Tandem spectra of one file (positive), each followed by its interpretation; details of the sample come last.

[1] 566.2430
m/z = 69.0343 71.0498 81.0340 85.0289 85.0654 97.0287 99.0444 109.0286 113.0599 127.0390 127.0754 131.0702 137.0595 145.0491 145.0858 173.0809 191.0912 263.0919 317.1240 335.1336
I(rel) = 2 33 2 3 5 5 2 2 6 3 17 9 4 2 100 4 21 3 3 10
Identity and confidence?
Likely formula C24H36O14 ([M+NH4]+, ion C24H40NO14+). Energy setting: 27.5.
Assigned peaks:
- m/z 335.1336 C14H23O9+
- m/z 191.0912 C8H15O5+
- m/z 145.0858 C7H13O3+
- m/z 137.0595 C8H9O2+
- m/z 131.0702 C6H11O3+
- m/z 127.0754 C7H11O2+
- m/z 113.0599 C6H9O2+
- m/z 97.0287 C5H5O2+
- m/z 85.0654 C5H9O+
- m/z 71.0498 C4H7O+

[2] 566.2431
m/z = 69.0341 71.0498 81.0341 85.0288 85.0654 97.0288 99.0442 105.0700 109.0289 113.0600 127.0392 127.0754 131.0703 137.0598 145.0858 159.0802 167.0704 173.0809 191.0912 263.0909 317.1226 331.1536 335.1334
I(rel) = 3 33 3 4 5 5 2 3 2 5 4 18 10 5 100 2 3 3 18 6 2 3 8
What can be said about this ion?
Likely formula C24H36O14 ([M+NH4]+, ion C24H40NO14+). Energy setting: 27.5.
Assigned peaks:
- m/z 335.1334 C14H23O9+
- m/z 263.0909 C14H15O5+
- m/z 191.0912 C8H15O5+
- m/z 145.0858 C7H13O3+
- m/z 137.0598 C8H9O2+
- m/z 131.0703 C6H11O3+
- m/z 127.0754 C7H11O2+
- m/z 113.0600 C6H9O2+
- m/z 97.0288 C5H5O2+
- m/z 85.0654 C5H9O+
- m/z 71.0498 C4H7O+

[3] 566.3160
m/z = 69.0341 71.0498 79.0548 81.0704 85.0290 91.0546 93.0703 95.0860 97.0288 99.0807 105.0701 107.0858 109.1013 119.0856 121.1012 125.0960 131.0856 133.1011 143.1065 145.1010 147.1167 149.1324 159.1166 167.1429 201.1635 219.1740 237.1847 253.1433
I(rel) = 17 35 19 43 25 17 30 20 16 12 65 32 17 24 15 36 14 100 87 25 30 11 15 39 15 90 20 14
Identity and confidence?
Likely formula C26H44O12 ([M+NH4]+, ion C26H48NO12+). Energy setting: 27.5.
Assigned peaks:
- m/z 253.1433 C14H21O4+
- m/z 237.1847 C15H25O2+
- m/z 219.1740 C15H23O+
- m/z 201.1635 C15H21+
- m/z 167.1429 C11H19O+
- m/z 159.1166 C12H15+
- m/z 149.1324 C11H17+
- m/z 147.1167 C11H15+
- m/z 145.1010 C11H13+
- m/z 143.1065 C8H15O2+
- m/z 133.1011 C10H13+
- m/z 131.0856 C10H11+
- m/z 125.0960 C8H13O+
- m/z 121.1012 C9H13+
- m/z 119.0856 C9H11+
- m/z 109.1013 C8H13+
- m/z 107.0858 C8H11+
- m/z 105.0701 C8H9+
- m/z 99.0807 C6H11O+
- m/z 97.0288 C5H5O2+
- m/z 95.0860 C7H11+
- m/z 93.0703 C7H9+
- m/z 91.0546 C7H7+
- m/z 85.0290 C4H5O2+
- m/z 81.0704 C6H9+
- m/z 79.0548 C6H7+
- m/z 71.0498 C4H7O+
- m/z 69.0341 C4H5O+

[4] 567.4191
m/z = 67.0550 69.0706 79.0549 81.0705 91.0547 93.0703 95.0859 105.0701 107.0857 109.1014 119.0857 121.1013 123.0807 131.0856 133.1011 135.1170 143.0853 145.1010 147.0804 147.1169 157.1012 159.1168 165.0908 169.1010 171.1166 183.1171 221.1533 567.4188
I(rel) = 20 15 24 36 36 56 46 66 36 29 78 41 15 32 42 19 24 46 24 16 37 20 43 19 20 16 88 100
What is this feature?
Likely formula C40H54O2 ([M+H]+, ion C40H55O2+). Energy setting: 27.5.
Assigned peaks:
- m/z 567.4188 C40H55O2+ precursor
- m/z 221.1533 C14H21O2+
- m/z 183.1171 C14H15+
- m/z 171.1166 C13H15+
- m/z 169.1010 C13H13+
- m/z 165.0908 C10H13O2+
- m/z 159.1168 C12H15+
- m/z 157.1012 C12H13+
- m/z 147.1169 C11H15+
- m/z 147.0804 C10H11O+
- m/z 145.1010 C11H13+
- m/z 143.0853 C11H11+
- m/z 135.1170 C10H15+
- m/z 133.1011 C10H13+
- m/z 131.0856 C10H11+
- m/z 123.0807 C8H11O+
- m/z 121.1013 C9H13+
- m/z 119.0857 C9H11+
- m/z 109.1014 C8H13+
- m/z 107.0857 C8H11+
- m/z 105.0701 C8H9+
- m/z 95.0859 C7H11+
- m/z 93.0703 C7H9+
- m/z 91.0547 C7H7+
- m/z 81.0705 C6H9+
- m/z 79.0549 C6H7+
- m/z 69.0706 C5H9+
- m/z 67.0550 C5H7+
Ranked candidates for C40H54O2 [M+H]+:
- Diatoxanthin, CC(C#CC1=C(C)CC(O)CC1(C)C)=CC=CC(C)=CC=CC=C(C)C=CC=C(C)C=CC1=C(C)CC(O)CC1(C)C 7%
- CC(C#CC1=C(C)CCCC1(C)C)=CC=CC(C)=CC=CC=C(C)C=CC=C(C)C=CC12OC(CC1(C)C)CC2(C)O (in silico) 3%
- none of these 90%

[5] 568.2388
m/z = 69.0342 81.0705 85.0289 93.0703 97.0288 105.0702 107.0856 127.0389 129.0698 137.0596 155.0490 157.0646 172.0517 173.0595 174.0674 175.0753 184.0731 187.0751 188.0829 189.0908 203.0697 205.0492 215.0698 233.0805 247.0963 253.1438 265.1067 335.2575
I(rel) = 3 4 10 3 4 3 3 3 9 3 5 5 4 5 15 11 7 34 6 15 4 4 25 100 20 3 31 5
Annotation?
Likely formula C27H34O12 ([M+NH4]+, ion C27H38NO12+). Energy setting: 27.5.
Assigned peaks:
- m/z 335.2575 C21H35O3+
- m/z 265.1067 C14H17O5+
- m/z 247.0963 C14H15O4+
- m/z 233.0805 C13H13O4+
- m/z 215.0698 C13H11O3+
- m/z 203.0697 C12H11O3+
- m/z 189.0908 C12H13O2+
- m/z 187.0751 C12H11O2+
- m/z 175.0753 C11H11O2+
- m/z 174.0674 C11H10O2+•
- m/z 173.0595 C11H9O2+
- m/z 157.0646 C11H9O+
- m/z 155.0490 C11H7O+
- m/z 129.0698 C10H9+
- m/z 85.0289 C4H5O2+
- m/z 81.0705 C6H9+

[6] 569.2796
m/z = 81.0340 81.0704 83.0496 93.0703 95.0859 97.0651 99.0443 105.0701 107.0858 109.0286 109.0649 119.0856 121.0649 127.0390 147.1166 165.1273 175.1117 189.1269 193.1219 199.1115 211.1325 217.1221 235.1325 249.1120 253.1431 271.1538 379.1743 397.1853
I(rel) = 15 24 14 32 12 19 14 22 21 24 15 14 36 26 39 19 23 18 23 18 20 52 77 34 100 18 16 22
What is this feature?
Formula C25H44O14 ([M+H]+), rings plus double bonds: 4. No structure assigned. Energy setting: 27.5.
Assigned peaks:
- m/z 271.1538 C14H23O5+
- m/z 253.1431 C14H21O4+
- m/z 249.1120 C14H17O4+
- m/z 235.1325 C14H19O3+
- m/z 217.1221 C14H17O2+
- m/z 211.1325 C12H19O3+
- m/z 199.1115 C14H15O+
- m/z 193.1219 C12H17O2+
- m/z 189.1269 C13H17O+
- m/z 175.1117 C12H15O+
- m/z 165.1273 C11H17O+
- m/z 147.1166 C11H15+
- m/z 127.0390 C6H7O3+
- m/z 121.0649 C8H9O+
- m/z 119.0856 C9H11+
- m/z 109.0649 C7H9O+
- m/z 109.0286 C6H5O2+
- m/z 107.0858 C8H11+
- m/z 105.0701 C8H9+
- m/z 99.0443 C5H7O2+
- m/z 97.0651 C6H9O+
- m/z 95.0859 C7H11+
- m/z 93.0703 C7H9+
- m/z 83.0496 C5H7O+
- m/z 81.0704 C6H9+
- m/z 81.0340 C5H5O+

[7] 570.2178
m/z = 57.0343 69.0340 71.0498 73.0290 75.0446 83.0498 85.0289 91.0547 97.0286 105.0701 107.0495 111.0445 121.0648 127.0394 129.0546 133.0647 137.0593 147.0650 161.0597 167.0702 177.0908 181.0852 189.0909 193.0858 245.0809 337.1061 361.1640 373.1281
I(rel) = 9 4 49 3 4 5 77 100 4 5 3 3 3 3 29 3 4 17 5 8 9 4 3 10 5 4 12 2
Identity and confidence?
Likely formula C26H32O13 ([M+NH4]+, ion C26H36NO13+). Energy setting: 27.5.
Assigned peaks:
- m/z 361.1640 C20H25O6+
- m/z 245.0809 C14H13O4+
- m/z 193.0858 C11H13O3+
- m/z 181.0852 C10H13O3+
- m/z 177.0908 C11H13O2+
- m/z 167.0702 C9H11O3+
- m/z 161.0597 C10H9O2+
- m/z 147.0650 C6H11O4+
- m/z 137.0593 C8H9O2+
- m/z 129.0546 C6H9O3+
- m/z 105.0701 C8H9+
- m/z 97.0286 C5H5O2+
- m/z 91.0547 C7H7+
- m/z 85.0289 C4H5O2+
- m/z 83.0498 C5H7O+
- m/z 71.0498 C4H7O+
- m/z 69.0340 C4H5O+
- m/z 57.0343 C3H5O+
Ranked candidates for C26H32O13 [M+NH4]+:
- benzyl 2-neohesperidosyloxy-6-hydroxybenzoate, CC1OC(OC2C(Oc3cccc(O)c3C(=O)OCc3ccccc3)OC(CO)C(O)C2O)C(O)C(O)C1O 7%
- CC1OC(OCC2OC(Oc3ccc(C(=O)OCc4ccccc4)c(O)c3)C(O)C(O)C2O)C(O)C(O)C1O (in silico) 4%
- CC1OC(OC2C(O)C(CO)OC(Oc3cccc(O)c3C(=O)OCc3ccccc3)C2O)C(O)C(O)C1O 3%
- CC1OC(OCC2OC(Oc3ccc(O)cc3C(=O)OCc3ccccc3)C(O)C(O)C2O)C(O)C(O)C1O (in silico) 3%
- none of these 83%

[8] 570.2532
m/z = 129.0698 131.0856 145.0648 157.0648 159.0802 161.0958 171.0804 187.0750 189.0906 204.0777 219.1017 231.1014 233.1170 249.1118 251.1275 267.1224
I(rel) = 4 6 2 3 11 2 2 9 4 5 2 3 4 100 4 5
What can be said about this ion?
Likely formula C27H36O12 ([M+NH4]+, ion C27H40NO12+). Energy setting: 27.5.
Assigned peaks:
- m/z 267.1224 C14H19O5+
- m/z 251.1275 C14H19O4+
- m/z 249.1118 C14H17O4+
- m/z 233.1170 C14H17O3+
- m/z 187.0750 C12H11O2+
- m/z 159.0802 C11H11O+
- m/z 131.0856 C10H11+
Ranked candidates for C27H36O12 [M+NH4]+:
- Lyoniside, COc1cc(C2c3c(cc(OC)c(O)c3OC)CC(CO)C2COC2OCC(O)C(O)C2O)cc(OC)c1O 23%
- COc1cc(C2c3c(cc(OC)c(O)c3OC)CC(COC3OCC(O)C(O)C3O)C2CO)cc(OC)c1O (in silico) 6%
- none of these 71%

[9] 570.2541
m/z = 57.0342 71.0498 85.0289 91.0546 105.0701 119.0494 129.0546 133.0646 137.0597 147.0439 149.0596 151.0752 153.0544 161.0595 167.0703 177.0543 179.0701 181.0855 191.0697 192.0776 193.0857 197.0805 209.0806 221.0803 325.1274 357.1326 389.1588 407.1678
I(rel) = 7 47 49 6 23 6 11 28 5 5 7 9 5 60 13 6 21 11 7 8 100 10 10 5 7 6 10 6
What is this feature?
Likely formula C27H36O12 ([M+NH4]+, ion C27H40NO12+). Energy setting: 27.5.
Assigned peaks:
- m/z 389.1588 C21H25O7+
- m/z 325.1274 C16H21O7+
- m/z 221.0803 C12H13O4+
- m/z 209.0806 C11H13O4+
- m/z 197.0805 C10H13O4+
- m/z 193.0857 C11H13O3+
- m/z 191.0697 C11H11O3+
- m/z 181.0855 C10H13O3+
- m/z 179.0701 C10H11O3+
- m/z 177.0543 C10H9O3+
- m/z 167.0703 C9H11O3+
- m/z 161.0595 C10H9O2+
- m/z 153.0544 C8H9O3+
- m/z 151.0752 C9H11O2+
- m/z 149.0596 C9H9O2+
- m/z 147.0439 C9H7O2+
- m/z 137.0597 C8H9O2+
- m/z 133.0646 C9H9O+
- m/z 129.0546 C6H9O3+
- m/z 119.0494 C8H7O+
- m/z 105.0701 C8H9+
- m/z 91.0546 C7H7+
- m/z 85.0289 C4H5O2+
- m/z 71.0498 C4H7O+
- m/z 57.0342 C3H5O+

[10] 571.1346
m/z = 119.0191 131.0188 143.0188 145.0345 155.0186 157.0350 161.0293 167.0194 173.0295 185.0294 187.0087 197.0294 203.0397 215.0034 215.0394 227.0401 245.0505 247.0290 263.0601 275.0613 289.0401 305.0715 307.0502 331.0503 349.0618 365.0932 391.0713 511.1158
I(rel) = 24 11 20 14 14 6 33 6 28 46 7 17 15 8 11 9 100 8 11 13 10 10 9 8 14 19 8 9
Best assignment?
Unknown. Energy setting: 27.5.

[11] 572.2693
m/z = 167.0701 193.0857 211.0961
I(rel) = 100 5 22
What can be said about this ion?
Likely formula C27H38O12 ([M+NH4]+, ion C27H42NO12+). Energy setting: 27.5.
Assigned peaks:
- m/z 211.0961 C11H15O4+
- m/z 193.0857 C11H13O3+
- m/z 167.0701 C9H11O3+

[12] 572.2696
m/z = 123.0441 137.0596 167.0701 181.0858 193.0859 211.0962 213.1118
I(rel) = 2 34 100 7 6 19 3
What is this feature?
Likely formula C27H38O12 ([M+NH4]+, ion C27H42NO12+). Energy setting: 27.5.
Assigned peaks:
- m/z 211.0962 C11H15O4+
- m/z 193.0859 C11H13O3+
- m/z 181.0858 C10H13O3+
- m/z 167.0701 C9H11O3+
- m/z 137.0596 C8H9O2+

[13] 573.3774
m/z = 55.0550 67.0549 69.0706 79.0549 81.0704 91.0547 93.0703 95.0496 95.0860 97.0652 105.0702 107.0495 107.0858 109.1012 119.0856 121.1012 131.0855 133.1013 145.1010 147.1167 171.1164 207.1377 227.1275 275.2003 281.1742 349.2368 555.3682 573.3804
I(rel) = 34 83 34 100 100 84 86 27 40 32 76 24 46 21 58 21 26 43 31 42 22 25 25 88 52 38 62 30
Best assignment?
The ion is C34H53O7+. Energy setting: 27.5.
Assigned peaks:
- m/z 573.3804 C34H53O7+ precursor
- m/z 555.3682 C34H51O6+
- m/z 349.2368 C21H33O4+
- m/z 281.1742 C16H25O4+
- m/z 275.2003 C18H27O2+
- m/z 227.1275 C12H19O4+
- m/z 207.1377 C13H19O2+
- m/z 171.1164 C13H15+
- m/z 147.1167 C11H15+
- m/z 145.1010 C11H13+
- m/z 133.1013 C10H13+
- m/z 131.0855 C10H11+
- m/z 121.1012 C9H13+
- m/z 119.0856 C9H11+
- m/z 109.1012 C8H13+
- m/z 107.0858 C8H11+
- m/z 107.0495 C7H7O+
- m/z 105.0702 C8H9+
- m/z 97.0652 C6H9O+
- m/z 95.0860 C7H11+
- m/z 95.0496 C6H7O+
- m/z 93.0703 C7H9+
- m/z 91.0547 C7H7+
- m/z 81.0704 C6H9+
- m/z 79.0549 C6H7+
- m/z 69.0706 C5H9+
- m/z 67.0549 C5H7+
- m/z 55.0550 C4H7+

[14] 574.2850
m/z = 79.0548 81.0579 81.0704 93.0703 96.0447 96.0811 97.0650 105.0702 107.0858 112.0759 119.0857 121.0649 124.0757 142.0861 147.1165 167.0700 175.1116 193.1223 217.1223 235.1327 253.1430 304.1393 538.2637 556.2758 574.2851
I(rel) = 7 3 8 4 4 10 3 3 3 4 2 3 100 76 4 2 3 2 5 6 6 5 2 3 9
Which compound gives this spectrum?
Tentative composition C27H44NO12+. Energy setting: 27.5.
Assigned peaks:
- m/z 574.2851 C27H44NO12+ precursor
- m/z 304.1393 C13H22NO7+
- m/z 253.1430 C14H21O4+
- m/z 235.1327 C14H19O3+
- m/z 217.1223 C14H17O2+
- m/z 147.1165 C11H15+
- m/z 142.0861 C7H12NO2+
- m/z 124.0757 C7H10NO+
- m/z 96.0811 C6H10N+
- m/z 96.0447 C5H6NO+
- m/z 93.0703 C7H9+
- m/z 81.0704 C6H9+
- m/z 79.0548 C6H7+

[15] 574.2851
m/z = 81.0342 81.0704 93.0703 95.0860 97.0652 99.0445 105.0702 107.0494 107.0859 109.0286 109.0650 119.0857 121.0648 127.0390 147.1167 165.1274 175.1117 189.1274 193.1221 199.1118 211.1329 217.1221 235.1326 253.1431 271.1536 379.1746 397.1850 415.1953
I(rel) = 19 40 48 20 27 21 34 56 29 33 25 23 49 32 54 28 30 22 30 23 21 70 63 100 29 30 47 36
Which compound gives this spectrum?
Tentative composition C27H44NO12+. Energy setting: 27.5.
Assigned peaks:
- m/z 415.1953 C20H31O9+
- m/z 397.1850 C20H29O8+
- m/z 379.1746 C20H27O7+
- m/z 271.1536 C14H23O5+
- m/z 253.1431 C14H21O4+
- m/z 235.1326 C14H19O3+
- m/z 217.1221 C14H17O2+
- m/z 211.1329 C12H19O3+
- m/z 199.1118 C14H15O+
- m/z 193.1221 C12H17O2+
- m/z 189.1274 C13H17O+
- m/z 175.1117 C12H15O+
- m/z 165.1274 C11H17O+
- m/z 147.1167 C11H15+
- m/z 127.0390 C6H7O3+
- m/z 121.0648 C8H9O+
- m/z 119.0857 C9H11+
- m/z 109.0650 C7H9O+
- m/z 109.0286 C6H5O2+
- m/z 107.0859 C8H11+
- m/z 107.0494 C7H7O+
- m/z 105.0702 C8H9+
- m/z 99.0445 C5H7O2+
- m/z 97.0652 C6H9O+
- m/z 95.0860 C7H11+
- m/z 93.0703 C7H9+
- m/z 81.0704 C6H9+
- m/z 81.0342 C5H5O+

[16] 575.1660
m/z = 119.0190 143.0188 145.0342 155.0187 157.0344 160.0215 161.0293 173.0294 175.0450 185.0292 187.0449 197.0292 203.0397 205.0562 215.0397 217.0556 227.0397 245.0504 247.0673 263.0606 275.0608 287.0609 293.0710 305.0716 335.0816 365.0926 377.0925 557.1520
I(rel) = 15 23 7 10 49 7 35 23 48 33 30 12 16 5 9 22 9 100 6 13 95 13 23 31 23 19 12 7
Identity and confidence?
Not annotated. Energy setting: 27.5.

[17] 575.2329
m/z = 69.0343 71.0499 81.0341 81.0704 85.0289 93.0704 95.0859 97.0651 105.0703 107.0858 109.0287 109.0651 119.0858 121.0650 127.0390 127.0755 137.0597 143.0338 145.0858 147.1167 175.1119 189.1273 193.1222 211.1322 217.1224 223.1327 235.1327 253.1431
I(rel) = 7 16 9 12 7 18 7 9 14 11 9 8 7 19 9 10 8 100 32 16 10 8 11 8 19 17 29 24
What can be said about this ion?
Tentative composition C26H39O14+. Energy setting: 27.5.
Assigned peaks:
- m/z 253.1431 C14H21O4+
- m/z 235.1327 C14H19O3+
- m/z 223.1327 C13H19O3+
- m/z 217.1224 C14H17O2+
- m/z 211.1322 C12H19O3+
- m/z 193.1222 C12H17O2+
- m/z 189.1273 C13H17O+
- m/z 175.1119 C12H15O+
- m/z 147.1167 C11H15+
- m/z 145.0858 C7H13O3+
- m/z 143.0338 C6H7O4+
- m/z 137.0597 C8H9O2+
- m/z 127.0755 C7H11O2+
- m/z 127.0390 C6H7O3+
- m/z 121.0650 C8H9O+
- m/z 119.0858 C9H11+
- m/z 109.0651 C7H9O+
- m/z 109.0287 C6H5O2+
- m/z 107.0858 C8H11+
- m/z 105.0703 C8H9+
- m/z 97.0651 C6H9O+
- m/z 95.0859 C7H11+
- m/z 93.0704 C7H9+
- m/z 85.0289 C4H5O2+
- m/z 81.0704 C6H9+
- m/z 81.0341 C5H5O+
- m/z 71.0499 C4H7O+
- m/z 69.0343 C4H5O+

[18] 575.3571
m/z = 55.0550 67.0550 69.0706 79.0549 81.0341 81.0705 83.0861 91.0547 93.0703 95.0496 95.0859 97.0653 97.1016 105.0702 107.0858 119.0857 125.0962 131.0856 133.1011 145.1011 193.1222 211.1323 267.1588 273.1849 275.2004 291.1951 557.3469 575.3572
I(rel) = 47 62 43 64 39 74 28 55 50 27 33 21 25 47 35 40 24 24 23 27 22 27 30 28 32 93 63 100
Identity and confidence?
The ion is C33H51O8+. Energy setting: 27.5.
Assigned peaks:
- m/z 575.3572 C33H51O8+ precursor
- m/z 557.3469 C33H49O7+
- m/z 291.1951 C18H27O3+
- m/z 275.2004 C18H27O2+
- m/z 273.1849 C18H25O2+
- m/z 267.1588 C15H23O4+
- m/z 211.1323 C12H19O3+
- m/z 193.1222 C12H17O2+
- m/z 145.1011 C11H13+
- m/z 133.1011 C10H13+
- m/z 131.0856 C10H11+
- m/z 125.0962 C8H13O+
- m/z 119.0857 C9H11+
- m/z 107.0858 C8H11+
- m/z 105.0702 C8H9+
- m/z 97.1016 C7H13+
- m/z 97.0653 C6H9O+
- m/z 95.0859 C7H11+
- m/z 95.0496 C6H7O+
- m/z 93.0703 C7H9+
- m/z 91.0547 C7H7+
- m/z 83.0861 C6H11+
- m/z 81.0705 C6H9+
- m/z 81.0341 C5H5O+
- m/z 79.0549 C6H7+
- m/z 69.0706 C5H9+
- m/z 67.0550 C5H7+
- m/z 55.0550 C4H7+

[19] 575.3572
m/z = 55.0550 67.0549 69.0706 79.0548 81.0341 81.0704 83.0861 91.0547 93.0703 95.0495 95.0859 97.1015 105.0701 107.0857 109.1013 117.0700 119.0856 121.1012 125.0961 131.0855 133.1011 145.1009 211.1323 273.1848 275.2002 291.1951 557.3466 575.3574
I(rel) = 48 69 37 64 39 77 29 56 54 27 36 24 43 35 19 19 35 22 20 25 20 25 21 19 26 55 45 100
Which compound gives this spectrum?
The ion is C33H51O8+. Energy setting: 27.5.
Assigned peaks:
- m/z 575.3574 C33H51O8+ precursor
- m/z 557.3466 C33H49O7+
- m/z 291.1951 C18H27O3+
- m/z 275.2002 C18H27O2+
- m/z 273.1848 C18H25O2+
- m/z 211.1323 C12H19O3+
- m/z 145.1009 C11H13+
- m/z 133.1011 C10H13+
- m/z 131.0855 C10H11+
- m/z 125.0961 C8H13O+
- m/z 121.1012 C9H13+
- m/z 119.0856 C9H11+
- m/z 117.0700 C9H9+
- m/z 109.1013 C8H13+
- m/z 107.0857 C8H11+
- m/z 105.0701 C8H9+
- m/z 97.1015 C7H13+
- m/z 95.0859 C7H11+
- m/z 95.0495 C6H7O+
- m/z 93.0703 C7H9+
- m/z 91.0547 C7H7+
- m/z 83.0861 C6H11+
- m/z 81.0704 C6H9+
- m/z 81.0341 C5H5O+
- m/z 79.0548 C6H7+
- m/z 69.0706 C5H9+
- m/z 67.0549 C5H7+
- m/z 55.0550 C4H7+

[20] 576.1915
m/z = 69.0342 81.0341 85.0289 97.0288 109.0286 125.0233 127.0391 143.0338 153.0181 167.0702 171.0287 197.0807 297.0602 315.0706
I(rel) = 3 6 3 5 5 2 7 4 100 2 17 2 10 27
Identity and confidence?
Likely formula C24H30O15 ([M+NH4]+, ion C24H34NO15+). Energy setting: 27.5.
Assigned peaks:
- m/z 315.0706 C13H15O9+
- m/z 297.0602 C13H13O8+
- m/z 171.0287 C7H7O5+
- m/z 153.0181 C7H5O4+
- m/z 127.0391 C6H7O3+
- m/z 109.0286 C6H5O2+
- m/z 97.0288 C5H5O2+
- m/z 81.0341 C5H5O+
Ranked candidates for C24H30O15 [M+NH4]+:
- COc1cc(C(O)C(CO)OC2OC(COC(=O)c3cc(O)c(O)c(O)c3)C(O)C(O)C2O)cc(OC)c1O (in silico) 9%
- COc1cc(C(O)C(O)CO)cc(OC)c1OC1OC(COC(=O)c2cc(O)c(O)c(O)c2)C(O)C(O)C1O (in silico) 3%
- none of these 88%

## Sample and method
Organism listed for the study: Quercus aliena var. acutiserrata
Instrument: Q Exactive
Study: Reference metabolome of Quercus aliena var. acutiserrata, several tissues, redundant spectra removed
